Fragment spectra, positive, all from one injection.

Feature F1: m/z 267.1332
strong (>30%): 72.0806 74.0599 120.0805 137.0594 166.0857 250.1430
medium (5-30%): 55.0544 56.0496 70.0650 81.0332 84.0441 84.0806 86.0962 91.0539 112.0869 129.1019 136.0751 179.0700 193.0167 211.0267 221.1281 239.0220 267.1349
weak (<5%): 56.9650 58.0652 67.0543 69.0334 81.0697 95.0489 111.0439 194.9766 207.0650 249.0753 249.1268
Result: Level 3: C13H18N2O4 | [M+H]+ | H-Thr-Phe-OH or isomer | CC(O)C(N)C(=O)NC(Cc1ccccc1)C(=O)O. Compound class: Carboxylic acids and derivatives. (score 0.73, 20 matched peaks). Elutes at 76 s.
Peak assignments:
56.0496: C3H6N+
58.0652: C3H8N+
70.0650: C4H8N+
72.0806: C4H10N+
74.0599: C3H8NO+
84.0441: C4H6NO+
84.0806: C5H10N+
86.0962: C5H12N+
91.0539: C7H7+
120.0805: C8H10N+
129.1019: C6H13N2O+
136.0751: C8H10NO+
137.0594: C8H9O2+
166.0857: C9H12NO2+
179.0700: C10H11O3+ loss of C3H8N2O
221.1281: C12H17N2O2+ loss of CH2O2
267.1349: precursor

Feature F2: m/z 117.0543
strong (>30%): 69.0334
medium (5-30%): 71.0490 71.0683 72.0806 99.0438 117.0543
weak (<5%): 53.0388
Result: Ion formula C5H9O3+; adduct and structure open. Estimated probability 1.00. Elutes at 76 s.
Peak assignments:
53.0388: C4H5+ loss of CH2O2 + H2O
69.0334: C4H5O+ loss of CH4O2
71.0490: C4H7O+ loss of CH2O2
99.0438: C5H7O2+ loss of H2O
117.0543: precursor

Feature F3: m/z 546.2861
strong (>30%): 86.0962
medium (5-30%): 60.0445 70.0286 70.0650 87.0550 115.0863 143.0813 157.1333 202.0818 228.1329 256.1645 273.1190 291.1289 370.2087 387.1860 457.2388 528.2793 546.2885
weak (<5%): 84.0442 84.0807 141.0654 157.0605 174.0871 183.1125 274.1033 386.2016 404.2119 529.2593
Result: Ion C22H40N7O9+, likely [M+H]+ of C22H39N7O9; structure open. Likely class: Polypeptides. Estimated probability 0.98. Elutes at 67 s.
Peak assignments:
60.0445: C2H6NO+
70.0286: C3H4NO+
70.0650: C4H8N+
84.0442: C4H6NO+
84.0807: C5H10N+
86.0962: C5H12N+
87.0550: C3H7N2O+
115.0863: C5H11N2O+
141.0654: C6H9N2O2+
143.0813: C6H11N2O2+
157.0605: C6H9N2O3+
157.1333: C8H17N2O+
174.0871: C6H12N3O3+
183.1125: C9H15N2O2+
202.0818: C7H12N3O4+
228.1329: C10H18N3O3+
256.1645: C12H22N3O3+
273.1190: C10H17N4O5+
291.1289: C10H19N4O6+
386.2016: C16H28N5O6+
387.1860: C16H27N4O7+
404.2119: C16H30N5O7+
457.2388: C19H33N6O7+ loss of C3H7NO2
529.2593: C22H37N6O9+ loss of NH3
546.2885: precursor
Ranked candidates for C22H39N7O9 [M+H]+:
CC(C)CC(NC(=O)C(C)NC(=O)C(C)N)C(=O)NC(CC(N)=O)C(=O)NC(CO)C(=O)NC(C)C(=O)O (in silico): 0.14
something else: 0.86

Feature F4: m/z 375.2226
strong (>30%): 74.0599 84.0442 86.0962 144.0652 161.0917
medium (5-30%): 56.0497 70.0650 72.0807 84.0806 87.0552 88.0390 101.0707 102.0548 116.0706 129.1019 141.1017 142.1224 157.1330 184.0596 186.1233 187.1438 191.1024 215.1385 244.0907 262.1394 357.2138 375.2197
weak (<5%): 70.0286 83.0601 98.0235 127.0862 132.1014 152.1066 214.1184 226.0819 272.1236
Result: Ion C16H31N4O6+, likely [M+H]+ of C16H30N4O6; structure open. Estimated probability 0.96. Elutes at 68 s.
Peak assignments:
56.0497: C3H6N+
70.0286: C3H4NO+
70.0650: C4H8N+
72.0807: C4H10N+
74.0599: C3H8NO+
83.0601: C4H7N2+
84.0442: C4H6NO+
84.0806: C5H10N+
86.0962: C5H12N+
87.0552: C3H7N2O+
88.0390: C3H6NO2+
98.0235: C4H4NO2+
101.0707: C4H9N2O+
102.0548: C4H8NO2+
116.0706: C5H10NO2+
127.0862: C6H11N2O+
129.1019: C6H13N2O+
132.1014: C6H14NO2+
141.1017: C7H13N2O+
142.1224: C8H16NO+
144.0652: C6H10NO3+
152.1066: C9H14NO+
157.1330: C8H17N2O+
161.0917: C6H13N2O3+
184.0596: C8H10NO4+
186.1233: C8H16N3O2+
187.1438: C9H19N2O2+
191.1024: C7H15N2O4+
214.1184: C9H16N3O3+
215.1385: C10H19N2O3+
262.1394: C10H20N3O5+
272.1236: C11H18N3O5+
375.2197: precursor

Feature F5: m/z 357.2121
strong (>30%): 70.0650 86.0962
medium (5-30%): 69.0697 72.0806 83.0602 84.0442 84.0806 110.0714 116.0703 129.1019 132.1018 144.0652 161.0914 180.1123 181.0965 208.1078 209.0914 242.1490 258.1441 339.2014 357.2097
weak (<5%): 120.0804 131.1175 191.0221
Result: Ion C16H29N4O5+, likely [M+H]+ of C16H28N4O5; structure open. Estimated probability 0.98. Elutes at 73 s.
Peak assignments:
69.0697: C5H9+
70.0650: C4H8N+
72.0806: C4H10N+
83.0602: C4H7N2+
84.0442: C4H6NO+
84.0806: C5H10N+
86.0962: C5H12N+
110.0714: C5H8N3+
116.0703: C5H10NO2+
120.0804: C8H10N+
129.1019: C6H13N2O+
131.1175: C6H15N2O+
132.1018: C6H14NO2+
144.0652: C6H10NO3+
161.0914: C6H13N2O3+
180.1123: C9H14N3O+
181.0965: C9H13N2O2+
208.1078: C10H14N3O2+
209.0914: C10H13N2O3+
242.1490: C11H20N3O3+
258.1441: C11H20N3O4+ loss of C5H9NO
339.2014: C16H27N4O4+ loss of H2O
357.2097: precursor
Ranked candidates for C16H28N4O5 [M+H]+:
Gln-Pro-Ile, CCC(C)C(NC(=O)C1CCCN1C(=O)C(N)CCC(N)=O)C(=O)O: 0.11
Gln-Ile-Pro, CCC(C)C(NC(=O)C(N)CCC(N)=O)C(=O)N1CCCC1C(=O)O: 0.06
something else: 0.83

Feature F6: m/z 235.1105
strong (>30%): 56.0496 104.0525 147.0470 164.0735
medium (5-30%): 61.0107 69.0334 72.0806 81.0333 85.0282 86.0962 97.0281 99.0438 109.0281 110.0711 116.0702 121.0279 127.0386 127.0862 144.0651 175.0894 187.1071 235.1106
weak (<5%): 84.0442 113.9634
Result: Ion C9H19N2O3S+, likely [M+H]+ of C9H18N2O3S; structure open. Likely class: Carboxylic acids and derivatives. Estimated probability 0.96. Elutes at 69 s.
Peak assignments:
56.0496: C3H6N+
61.0107: C2H5S+
69.0334: C4H5O+
72.0806: C4H10N+
81.0333: C5H5O+
84.0442: C4H6NO+
85.0282: C4H5O2+
86.0962: C5H12N+
97.0281: C5H5O2+
99.0438: C5H7O2+
104.0525: C4H10NS+
109.0281: C6H5O2+
113.9634: C3NO2S+
116.0702: C5H10NO2+
121.0279: C7H5O2+
127.0386: C6H7O3+
127.0862: C6H11N2O+
144.0651: C6H10NO3+ loss of C3H9NS
147.0470: C6H11O2S+ loss of C3H8N2O
164.0735: C6H14NO2S+ loss of C3H5NO
175.0894: C7H15N2OS+ loss of C2H4O2
187.1071: C8H15N2O3+ loss of CH4S
235.1106: precursor
Ranked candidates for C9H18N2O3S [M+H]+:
COC(=O)C(CCSC)NC(=O)C(C)N (in silico): 0.20
something else: 0.80

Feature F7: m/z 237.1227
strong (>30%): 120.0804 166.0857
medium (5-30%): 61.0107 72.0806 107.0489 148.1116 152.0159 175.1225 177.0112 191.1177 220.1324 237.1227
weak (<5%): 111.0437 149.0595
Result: Ion C12H17N2O3+, likely [M+H]+ of C12H16N2O3; structure open. Estimated probability 0.95. Elutes at 61 s.
Peak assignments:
72.0806: C4H10N+
107.0489: C7H7O+
111.0437: C6H7O2+
120.0804: C8H10N+
148.1116: C10H14N+ loss of C2H3NO3
149.0595: C9H9O2+ loss of C3H8N2O
166.0857: C9H12NO2+ loss of C3H5NO
175.1225: C11H15N2+ loss of CH2O3
191.1177: C11H15N2O+ loss of CH2O2
237.1227: precursor
Ranked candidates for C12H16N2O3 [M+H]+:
Ala-phe, CC(N)C(=O)NC(Cc1ccccc1)C(=O)O: 0.29
beta-Ala-Phe, NCCC(=O)NC(Cc1ccccc1)C(=O)O: 0.04
something else: 0.67

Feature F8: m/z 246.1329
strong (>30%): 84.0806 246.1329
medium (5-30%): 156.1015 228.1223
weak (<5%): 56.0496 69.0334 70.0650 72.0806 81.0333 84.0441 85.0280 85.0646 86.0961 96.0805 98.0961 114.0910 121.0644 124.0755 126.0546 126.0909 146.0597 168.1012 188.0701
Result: Ion formula C11H20NO5+; adduct and structure open. Estimated probability 0.99. Elutes at 63 s.
Peak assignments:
56.0496: C3H6N+
69.0334: C4H5O+
70.0650: C4H8N+
72.0806: C4H10N+
81.0333: C5H5O+
84.0441: C4H6NO+
84.0806: C5H10N+
85.0280: C4H5O2+
85.0646: C5H9O+
86.0961: C5H12N+
96.0805: C6H10N+
98.0961: C6H12N+
114.0910: C6H12NO+
121.0644: C8H9O+
124.0755: C7H10NO+
126.0546: C6H8NO2+
126.0909: C7H12NO+
146.0597: C9H8NO+
156.1015: C8H14NO2+ loss of C3H6O3
168.1012: C9H14NO2+ loss of C2H6O3
228.1223: C11H18NO4+ loss of H2O
246.1329: precursor

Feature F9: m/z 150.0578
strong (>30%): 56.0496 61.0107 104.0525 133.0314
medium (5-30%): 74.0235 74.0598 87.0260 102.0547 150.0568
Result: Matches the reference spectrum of Methionine. Formula C5H11NO2S, ion [M+H]+, structure C(N)(CCSC)C(=O)O. Belongs to Organic acids and derivatives > Carboxylic acids and derivatives. Elutes at 65 s.
Peak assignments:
56.0496: C3H6N+ loss of C2H6O2S
61.0107: C2H5S+ loss of C3H7NO2
74.0235: C2H4NO2+ loss of C3H8S
74.0598: C3H8NO+ loss of C2H4OS
87.0260: C4H7S+ loss of CH5NO2
102.0547: C4H8NO2+ loss of CH4S
104.0525: C4H10NS+ loss of CH2O2
133.0314: C5H9O2S+ loss of NH3
150.0568: precursor

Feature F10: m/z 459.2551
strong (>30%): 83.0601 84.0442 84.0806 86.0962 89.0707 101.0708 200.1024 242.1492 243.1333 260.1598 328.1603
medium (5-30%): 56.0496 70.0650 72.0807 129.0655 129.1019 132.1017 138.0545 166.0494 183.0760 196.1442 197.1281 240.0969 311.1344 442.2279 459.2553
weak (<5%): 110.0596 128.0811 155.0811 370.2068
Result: Ion C19H35N6O7+, likely [M+H]+ of C19H34N6O7; structure open. Likely class: Polypeptides. Estimated probability 1.00. Elutes at 62 s.
Peak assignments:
56.0496: C3H6N+
70.0650: C4H8N+
72.0807: C4H10N+
83.0601: C4H7N2+
84.0442: C4H6NO+
84.0806: C5H10N+
86.0962: C5H12N+
89.0707: C3H9N2O+
101.0708: C4H9N2O+
110.0596: C6H8NO+
128.0811: C5H10N3O+
129.0655: C5H9N2O2+
129.1019: C6H13N2O+
132.1017: C6H14NO2+
138.0545: C7H8NO2+
155.0811: C7H11N2O2+
166.0494: C8H8NO3+
183.0760: C8H11N2O3+
196.1442: C10H18N3O+
197.1281: C10H17N2O2+
200.1024: C8H14N3O3+
240.0969: C10H14N3O4+
242.1492: C11H20N3O3+
243.1333: C11H19N2O4+
260.1598: C11H22N3O4+
311.1344: C13H19N4O5+
328.1603: C13H22N5O5+
370.2068: C16H28N5O5+ loss of C3H7NO2
442.2279: C19H32N5O7+ loss of NH3
459.2553: precursor
Ranked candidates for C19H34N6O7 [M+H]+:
CC(C)CC(NC(=O)C(CCC(N)=O)NC(=O)C(CCC(N)=O)NC(=O)C(C)N)C(=O)O (in silico): 0.15
CCC(C)C(NC(=O)C(CCC(N)=O)NC(=O)C(CCC(N)=O)NC(=O)C(C)N)C(=O)O (in silico): 0.05
something else: 0.80

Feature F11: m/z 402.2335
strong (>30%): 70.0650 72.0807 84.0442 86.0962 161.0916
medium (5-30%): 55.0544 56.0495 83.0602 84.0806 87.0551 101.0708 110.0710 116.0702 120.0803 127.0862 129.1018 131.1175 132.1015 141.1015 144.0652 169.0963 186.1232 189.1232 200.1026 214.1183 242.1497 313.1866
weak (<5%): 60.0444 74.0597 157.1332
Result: Ion C17H32N5O6+, likely [M+H]+ of C17H31N5O6; structure open. Estimated probability 0.95. Elutes at 73 s.
Peak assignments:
55.0544: C4H7+
56.0495: C3H6N+
60.0444: C2H6NO+
70.0650: C4H8N+
72.0807: C4H10N+
74.0597: C3H8NO+
83.0602: C4H7N2+
84.0442: C4H6NO+
84.0806: C5H10N+
86.0962: C5H12N+
87.0551: C3H7N2O+
101.0708: C4H9N2O+
110.0710: C5H8N3+
116.0702: C5H10NO2+
120.0803: C8H10N+
127.0862: C6H11N2O+
129.1018: C6H13N2O+
131.1175: C6H15N2O+
132.1015: C6H14NO2+
141.1015: C7H13N2O+
144.0652: C6H10NO3+
157.1332: C8H17N2O+
161.0916: C6H13N2O3+
169.0963: C8H13N2O2+
186.1232: C8H16N3O2+
189.1232: C8H17N2O3+
200.1026: C8H14N3O3+
214.1183: C9H16N3O3+
242.1497: C11H20N3O3+
313.1866: C14H25N4O4+ loss of C3H7NO2

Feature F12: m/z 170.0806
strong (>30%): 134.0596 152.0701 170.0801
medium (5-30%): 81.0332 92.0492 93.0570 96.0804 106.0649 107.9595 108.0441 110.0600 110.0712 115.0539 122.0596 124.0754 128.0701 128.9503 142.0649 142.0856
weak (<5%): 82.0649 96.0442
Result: Ion formula C8H12NO3+; adduct and structure open. Estimated probability 0.99. Elutes at 64 s.
Peak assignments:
81.0332: C5H5O+ loss of C3H7NO2
82.0649: C5H8N+ loss of C3H4O3
92.0492: C6H6N+ loss of C2H6O3
93.0570: C6H7N+•
96.0442: C5H6NO+ loss of C3H6O2
96.0804: C6H10N+ loss of C2H2O3
106.0649: C7H8N+ loss of CH2O2 + H2O
108.0441: C6H6NO+ loss of C2H6O2
110.0600: C6H8NO+ loss of C2H4O2
122.0596: C7H8NO+ loss of CH4O2
124.0754: C7H10NO+ loss of CH2O2
128.0701: C6H10NO2+ loss of C2H2O
134.0596: C8H8NO+ loss of 2 H2O
142.0856: C7H12NO2+ loss of CO
152.0701: C8H10NO2+ loss of H2O
170.0801: precursor

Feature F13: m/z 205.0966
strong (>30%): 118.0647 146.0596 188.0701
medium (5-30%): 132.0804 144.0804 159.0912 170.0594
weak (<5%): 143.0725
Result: [M+H]+ of Tryptophan (C11H12N2O2); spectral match. NC(Cc1c[nH]c2ccccc12)C(=O)O The isomer O=C(O)CNCc1c[nH]c2ccccc12 fits about as well. Belongs to Organoheterocyclic compounds > Indoles and derivatives. Elutes at 77 s.
Peak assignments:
118.0647: C8H8N+ loss of C3H5NO2
132.0804: C9H10N+ loss of C2H3NO2
144.0804: C10H10N+ loss of CH3NO2
146.0596: C9H8NO+ loss of C2H5NO
159.0912: C10H11N2+ loss of CH2O2
170.0594: C11H8NO+ loss of H2O + NH3
188.0701: C11H10NO2+ loss of NH3

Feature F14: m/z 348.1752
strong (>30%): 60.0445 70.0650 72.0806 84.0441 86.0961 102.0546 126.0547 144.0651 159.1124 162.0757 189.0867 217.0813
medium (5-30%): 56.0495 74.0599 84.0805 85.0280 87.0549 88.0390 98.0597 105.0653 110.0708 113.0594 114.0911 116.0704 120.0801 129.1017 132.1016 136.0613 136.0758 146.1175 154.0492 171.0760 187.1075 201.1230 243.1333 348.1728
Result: Ion C14H26N3O7+, likely [M+H]+ of C14H25N3O7; structure open. Estimated probability 0.95. Elutes at 63 s.
Peak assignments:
56.0495: C3H6N+
60.0445: C2H6NO+
70.0650: C4H8N+
72.0806: C4H10N+
74.0599: C3H8NO+
84.0441: C4H6NO+
84.0805: C5H10N+
85.0280: C4H5O2+
86.0961: C5H12N+
87.0549: C3H7N2O+
88.0390: C3H6NO2+
98.0597: C5H8NO+
102.0546: C4H8NO2+
105.0653: C3H9N2O2+
110.0708: C5H8N3+
113.0594: C6H9O2+
114.0911: C6H12NO+
116.0704: C5H10NO2+
120.0801: C8H10N+
126.0547: C6H8NO2+
129.1017: C6H13N2O+
132.1016: C6H14NO2+
136.0758: C8H10NO+
144.0651: C6H10NO3+
146.1175: C7H16NO2+
154.0492: C7H8NO3+
159.1124: C7H15N2O2+
162.0757: C6H12NO4+
171.0760: C7H11N2O3+
187.1075: C8H15N2O3+
189.0867: C7H13N2O4+
201.1230: C9H17N2O3+
217.0813: C8H13N2O5+
243.1333: C11H19N2O4+
348.1728: precursor

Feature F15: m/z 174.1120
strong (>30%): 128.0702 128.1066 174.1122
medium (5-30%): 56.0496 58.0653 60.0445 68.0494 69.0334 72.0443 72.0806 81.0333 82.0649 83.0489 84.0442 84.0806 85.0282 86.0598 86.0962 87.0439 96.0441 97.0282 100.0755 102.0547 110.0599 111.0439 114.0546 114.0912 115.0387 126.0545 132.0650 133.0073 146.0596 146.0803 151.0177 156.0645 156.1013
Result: Ion C8H16NO3+, likely [M+H]+ of C8H15NO3; structure open. Estimated probability 0.91. Elutes at 68 s.
Peak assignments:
56.0496: C3H6N+
58.0653: C3H8N+
60.0445: C2H6NO+
68.0494: C4H6N+
69.0334: C4H5O+
72.0443: C3H6NO+
72.0806: C4H10N+
81.0333: C5H5O+ loss of C3H11NO2
82.0649: C5H8N+ loss of C3H8O3
83.0489: C5H7O+ loss of C3H9NO2
84.0442: C4H6NO+ loss of C4H10O2
84.0806: C5H10N+ loss of C3H6O3
85.0282: C4H5O2+ loss of C4H11NO
86.0598: C4H8NO+ loss of C4H8O2
86.0962: C5H12N+ loss of C3H4O3
87.0439: C4H7O2+ loss of C4H9NO
96.0441: C5H6NO+ loss of C3H10O2
97.0282: C5H5O2+ loss of C3H11NO
100.0755: C5H10NO+ loss of C3H6O2
102.0547: C4H8NO2+ loss of C4H8O
110.0599: C6H8NO+ loss of C2H8O2
111.0439: C6H7O2+ loss of C2H9NO
114.0546: C5H8NO2+ loss of C3H8O
114.0912: C6H12NO+ loss of C2H4O2
115.0387: C5H7O3+ loss of C3H9N
126.0545: C6H8NO2+ loss of C2H8O
128.0702: C6H10NO2+ loss of C2H6O
128.1066: C7H14NO+ loss of CH2O2
132.0650: C5H10NO3+ loss of C3H6
146.0803: C6H12NO3+ loss of C2H4
156.1013: C8H14NO2+ loss of H2O
174.1122: precursor
Ranked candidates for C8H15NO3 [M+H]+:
3-methyl-2-(propanoylamino)butanoic acid, CCC(=O)NC(C(=O)O)C(C)C: 0.09
N-acetyl-l-leucine, CC(=O)NC(CC(C)C)C(=O)O: 0.03
something else: 0.88

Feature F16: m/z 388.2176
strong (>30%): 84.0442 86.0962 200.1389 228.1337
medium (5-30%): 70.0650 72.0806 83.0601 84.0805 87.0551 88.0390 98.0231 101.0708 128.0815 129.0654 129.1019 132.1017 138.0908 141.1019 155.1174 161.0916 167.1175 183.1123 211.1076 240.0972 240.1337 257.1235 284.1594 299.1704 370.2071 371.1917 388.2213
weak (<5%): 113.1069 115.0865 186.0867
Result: Ion C16H30N5O6+, likely [M+H]+ of C16H29N5O6; structure open. Estimated probability 0.99. Elutes at 72 s.
Peak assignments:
70.0650: C4H8N+
72.0806: C4H10N+
83.0601: C4H7N2+
84.0442: C4H6NO+
84.0805: C5H10N+
86.0962: C5H12N+
87.0551: C3H7N2O+
88.0390: C3H6NO2+
98.0231: C4H4NO2+
101.0708: C4H9N2O+
113.1069: C6H13N2+
115.0865: C5H11N2O+
128.0815: C5H10N3O+
129.0654: C5H9N2O2+
129.1019: C6H13N2O+
132.1017: C6H14NO2+
138.0908: C8H12NO+
141.1019: C7H13N2O+
155.1174: C8H15N2O+
161.0916: C6H13N2O3+
167.1175: C9H15N2O+
183.1123: C9H15N2O2+
186.0867: C7H12N3O3+
200.1389: C9H18N3O2+
211.1076: C10H15N2O3+
228.1337: C10H18N3O3+
240.0972: C10H14N3O4+
240.1337: C11H18N3O3+
257.1235: C10H17N4O4+
284.1594: C13H22N3O4+
299.1704: C13H23N4O4+ loss of C3H7NO2
370.2071: C16H28N5O5+ loss of H2O
371.1917: C16H27N4O6+ loss of NH3
388.2213: precursor

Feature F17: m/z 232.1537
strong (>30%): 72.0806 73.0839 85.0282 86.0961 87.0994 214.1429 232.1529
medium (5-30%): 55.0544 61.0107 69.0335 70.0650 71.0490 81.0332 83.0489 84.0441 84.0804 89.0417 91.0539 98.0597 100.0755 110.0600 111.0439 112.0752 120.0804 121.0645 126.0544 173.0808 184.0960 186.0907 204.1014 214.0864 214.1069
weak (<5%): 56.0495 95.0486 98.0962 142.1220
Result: [M+H]+ of CAR 4:0, C11H21NO4 (rule-based lipid annotation). Elutes at 76 s.
Peak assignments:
55.0544: C4H7+
56.0495: C3H6N+
69.0335: C4H5O+
70.0650: C4H8N+
71.0490: C4H7O+
72.0806: C4H10N+
81.0332: C5H5O+
83.0489: C5H7O+
84.0441: C4H6NO+
84.0804: C5H10N+
85.0282: C4H5O2+
86.0961: C5H12N+
91.0539: C7H7+
95.0486: C6H7O+
98.0597: C5H8NO+
98.0962: C6H12N+
100.0755: C5H10NO+
110.0600: C6H8NO+
111.0439: C6H7O2+
112.0752: C6H10NO+
120.0804: C8H10N+
121.0645: C8H9O+
126.0544: C6H8NO2+
142.1220: C8H16NO+ loss of C3H6O3
173.0808: C8H13O4+ loss of C3H9N
184.0960: C9H14NO3+ loss of C2H8O
214.1429: C11H20NO3+ loss of H2O
232.1529: precursor

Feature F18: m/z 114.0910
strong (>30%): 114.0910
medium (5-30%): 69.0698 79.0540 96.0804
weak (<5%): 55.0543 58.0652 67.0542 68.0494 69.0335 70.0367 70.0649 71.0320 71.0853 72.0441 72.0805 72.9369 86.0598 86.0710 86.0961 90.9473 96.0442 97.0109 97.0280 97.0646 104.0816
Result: Ion formula C6H12NO+; adduct and structure open. Estimated probability 1.00. Elutes at 74 s.
Peak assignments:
55.0543: C4H7+ loss of C2H5NO
58.0652: C3H8N+ loss of C3H4O
67.0542: C5H7+ loss of CH5NO
68.0494: C4H6N+ loss of C2H6O
69.0335: C4H5O+ loss of C2H7N
69.0698: C5H9+ loss of CH3NO
70.0649: C4H8N+ loss of C2H4O
71.0853: C5H11+ loss of HNCO
72.0441: C3H6NO+ loss of C3H6
72.0805: C4H10N+ loss of C2H2O
79.0540: C6H7+ loss of H2O + NH3
86.0598: C4H8NO+ loss of C2H4
86.0961: C5H12N+ loss of CO
96.0804: C6H10N+ loss of H2O
97.0646: C6H9O+ loss of NH3
114.0910: precursor

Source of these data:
Species: Mus musculus
MS platform: Q Exactive
Method: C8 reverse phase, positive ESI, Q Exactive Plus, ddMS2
Material: stomach tissue
Project: Mice GIMap Stomach Positive
